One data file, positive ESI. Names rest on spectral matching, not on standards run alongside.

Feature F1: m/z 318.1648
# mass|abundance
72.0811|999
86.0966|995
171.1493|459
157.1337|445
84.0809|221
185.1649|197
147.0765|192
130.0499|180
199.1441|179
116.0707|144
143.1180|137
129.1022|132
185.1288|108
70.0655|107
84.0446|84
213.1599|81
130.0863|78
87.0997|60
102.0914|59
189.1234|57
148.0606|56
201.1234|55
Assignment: Ion C13H24N3O6+, likely [M+H]+ of C13H23N3O6; structure open. Confidence 0.97. Retention time: 0.5 min.
Fragment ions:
  70.0655: C4H8N+
  72.0811: C4H10N+
  84.0446: C4H6NO+
  84.0809: C5H10N+
  86.0966: C5H12N+
  102.0914: C5H12NO+
  116.0707: C5H10NO2+
  129.1022: C6H13N2O+
  130.0499: C5H8NO3+
  130.0863: C6H12NO2+
  143.1180: C7H15N2O+
  147.0765: C5H11N2O3+
  148.0606: C5H10NO4+
  157.1337: C8H17N2O+
  171.1493: C9H19N2O+
  185.1288: C9H17N2O2+
  185.1649: C10H21N2O+
  189.1234: C8H17N2O3+
  199.1441: C10H19N2O2+
  201.1234: C9H17N2O3+
  213.1599: C11H21N2O2+

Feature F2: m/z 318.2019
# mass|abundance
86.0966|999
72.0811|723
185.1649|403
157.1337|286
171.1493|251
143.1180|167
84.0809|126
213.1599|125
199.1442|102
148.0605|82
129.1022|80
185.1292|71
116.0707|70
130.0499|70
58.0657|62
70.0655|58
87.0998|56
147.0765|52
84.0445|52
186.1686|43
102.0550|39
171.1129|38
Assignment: Ion C14H28N3O5+, likely [M+H]+ of C14H27N3O5; structure open. Class: Polypeptides. Confidence 0.98. Retention time: 0.5 min.
Fragment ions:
  58.0657: C3H8N+
  70.0655: C4H8N+
  72.0811: C4H10N+
  84.0445: C4H6NO+
  84.0809: C5H10N+
  86.0966: C5H12N+
  116.0707: C5H10NO2+
  129.1022: C6H13N2O+
  130.0499: C5H8NO3+
  143.1180: C7H15N2O+
  147.0765: C5H11N2O3+
  148.0605: C5H10NO4+
  157.1337: C8H17N2O+
  171.1493: C9H19N2O+
  185.1292: C9H17N2O2+
  185.1649: C10H21N2O+
  199.1442: C10H19N2O2+
  213.1599: C11H21N2O2+

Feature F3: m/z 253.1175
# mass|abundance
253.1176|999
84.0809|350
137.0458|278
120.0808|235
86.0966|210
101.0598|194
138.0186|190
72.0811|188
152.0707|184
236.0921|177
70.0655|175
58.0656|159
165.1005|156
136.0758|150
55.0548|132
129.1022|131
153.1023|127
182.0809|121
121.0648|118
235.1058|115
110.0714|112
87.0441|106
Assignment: Ion C12H17N2O4+, likely [M+H]+ of C12H16N2O4; structure open. Confidence 0.91. Retention time: 0.5 min.
Fragment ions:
  55.0548: C4H7+
  58.0656: C3H8N+
  70.0655: C4H8N+
  72.0811: C4H10N+
  84.0809: C5H10N+
  86.0966: C5H12N+
  87.0441: C4H7O2+
  101.0598: C5H9O2+
  120.0808: C8H10N+
  121.0648: C8H9O+
  129.1022: C6H13N2O+
  136.0758: C8H10NO+
  138.0186: C6H4NO3+
  152.0707: C8H10NO2+
  153.1023: C8H13N2O+
  182.0809: C9H12NO3+
  236.0921: C12H14NO4+
  253.1176: C12H17N2O4+ (precursor)

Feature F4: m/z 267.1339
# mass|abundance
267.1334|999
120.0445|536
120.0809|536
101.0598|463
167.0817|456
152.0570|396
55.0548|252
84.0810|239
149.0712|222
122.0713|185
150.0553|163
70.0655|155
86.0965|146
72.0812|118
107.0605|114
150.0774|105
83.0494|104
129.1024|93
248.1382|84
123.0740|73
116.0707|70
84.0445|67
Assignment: Tentative composition C13H19N2O4+. Another ion of the same compound would help confirm this. Confidence 0.60. Retention time: 0.5 min.
Fragment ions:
  55.0548: C4H7+
  70.0655: C4H8N+
  72.0812: C4H10N+
  83.0494: C5H7O+
  84.0445: C4H6NO+
  84.0810: C5H10N+
  86.0965: C5H12N+
  101.0598: C5H9O2+
  107.0605: C6H7N2+
  116.0707: C5H10NO2+
  120.0445: C7H6NO+
  120.0809: C8H10N+
  129.1024: C6H13N2O+
  149.0712: C8H9N2O+
  150.0553: C8H8NO2+
  152.0570: C7H8N2O2+•
  167.0817: C8H11N2O2+
  267.1334: C13H19N2O4+ (precursor)

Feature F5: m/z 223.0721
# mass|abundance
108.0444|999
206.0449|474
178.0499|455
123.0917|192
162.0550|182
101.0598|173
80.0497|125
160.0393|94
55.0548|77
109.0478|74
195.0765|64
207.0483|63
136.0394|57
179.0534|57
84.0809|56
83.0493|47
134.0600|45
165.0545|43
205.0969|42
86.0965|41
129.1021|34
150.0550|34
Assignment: Tentative composition C10H11N2O4+. Confidence 0.64. Retention time: 0.5 min.
Fragment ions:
  55.0548: C4H7+
  80.0497: C5H6N+
  83.0493: C5H7O+
  108.0444: C6H6NO+
  123.0917: C7H11N2+
  134.0600: C8H8NO+
  136.0394: C7H6NO2+
  160.0393: C9H6NO2+
  162.0550: C9H8NO2+
  165.0545: C9H9O3+
  178.0499: C9H8NO3+
  195.0765: C9H11N2O3+
  206.0449: C10H8NO4+

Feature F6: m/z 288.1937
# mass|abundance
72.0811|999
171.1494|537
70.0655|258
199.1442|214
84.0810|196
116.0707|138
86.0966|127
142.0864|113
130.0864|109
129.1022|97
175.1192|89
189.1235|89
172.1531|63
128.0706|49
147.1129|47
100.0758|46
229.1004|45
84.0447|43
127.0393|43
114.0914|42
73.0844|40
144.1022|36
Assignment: Ion C13H26N3O4+, likely [M+H]+ of C13H25N3O4; structure open. Confidence 0.92. Retention time: 0.5 min.
Possible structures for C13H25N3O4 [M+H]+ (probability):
  27% Val-Val-Ala, CC(NC(=O)C(NC(=O)C(N)C(C)C)C(C)C)C(=O)O
  7% Val-Ala-Val, CC(NC(=O)C(N)C(C)C)C(=O)NC(C(=O)O)C(C)C
  66% something else
Fragment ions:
  70.0655: C4H8N+
  72.0811: C4H10N+
  84.0447: C4H6NO+
  84.0810: C5H10N+
  86.0966: C5H12N+
  100.0758: C5H10NO+
  114.0914: C6H12NO+
  116.0707: C5H10NO2+
  127.0393: C6H7O3+
  128.0706: C6H10NO2+
  129.1022: C6H13N2O+
  130.0864: C6H12NO2+
  142.0864: C7H12NO2+
  147.1129: C6H15N2O2+
  171.1494: C9H19N2O+
  189.1235: C8H17N2O3+
  199.1442: C10H19N2O2+

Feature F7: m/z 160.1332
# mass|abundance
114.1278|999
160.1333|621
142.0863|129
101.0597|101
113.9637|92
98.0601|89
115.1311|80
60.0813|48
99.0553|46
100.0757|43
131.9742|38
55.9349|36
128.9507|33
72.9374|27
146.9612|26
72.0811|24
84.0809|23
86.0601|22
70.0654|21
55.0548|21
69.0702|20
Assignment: Ion formula C8H18NO2+; adduct and structure open. Class: Carboxylic acids and derivatives. Confidence 1.00. Retention time: 0.5 min.
Fragment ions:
  60.0813: C3H10N+
  98.0601: C5H8NO+
  100.0757: C5H10NO+
  101.0597: C5H9O2+
  114.1278: C7H16N+
  160.1333: C8H18NO2+ (precursor)

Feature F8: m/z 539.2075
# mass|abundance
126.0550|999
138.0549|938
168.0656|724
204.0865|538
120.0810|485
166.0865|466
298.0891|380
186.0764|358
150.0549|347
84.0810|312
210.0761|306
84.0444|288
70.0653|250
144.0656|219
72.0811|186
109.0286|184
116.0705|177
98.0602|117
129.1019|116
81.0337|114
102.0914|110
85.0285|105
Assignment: Tentative: (NAG)(DAM)-None (C21H34N2O14, [M+H]+), CC(=O)NC1C(OC2C(COC(C)=O)OC(O)C(NC(C)=O)C2OC(C)C(=O)O)OC(CO)C(O)C1O, or a close isomer. Compound class: Organic oxygen compounds / Organooxygen compounds. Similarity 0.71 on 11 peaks. Retention time: 0.5 min.
Fragment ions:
  84.0444: C4H6NO+
  109.0286: C6H5O2+
  126.0550: C6H8NO2+
  138.0549: C7H8NO2+
  144.0656: C6H10NO3+
  150.0549: C8H8NO2+
  168.0656: C8H10NO3+
  186.0764: C8H12NO4+
  204.0865: C8H14NO5+
  210.0761: C10H12NO4+

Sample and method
Sample origin: Mus musculus
Mass spectrometer: Q Exactive
Study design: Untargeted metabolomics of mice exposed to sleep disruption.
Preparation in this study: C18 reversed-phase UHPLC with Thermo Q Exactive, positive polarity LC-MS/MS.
Treatment: sleep disruption (group not specified)
Method: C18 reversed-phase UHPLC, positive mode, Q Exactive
Strain: C57BL/6N
Title: ONR MouseStudy
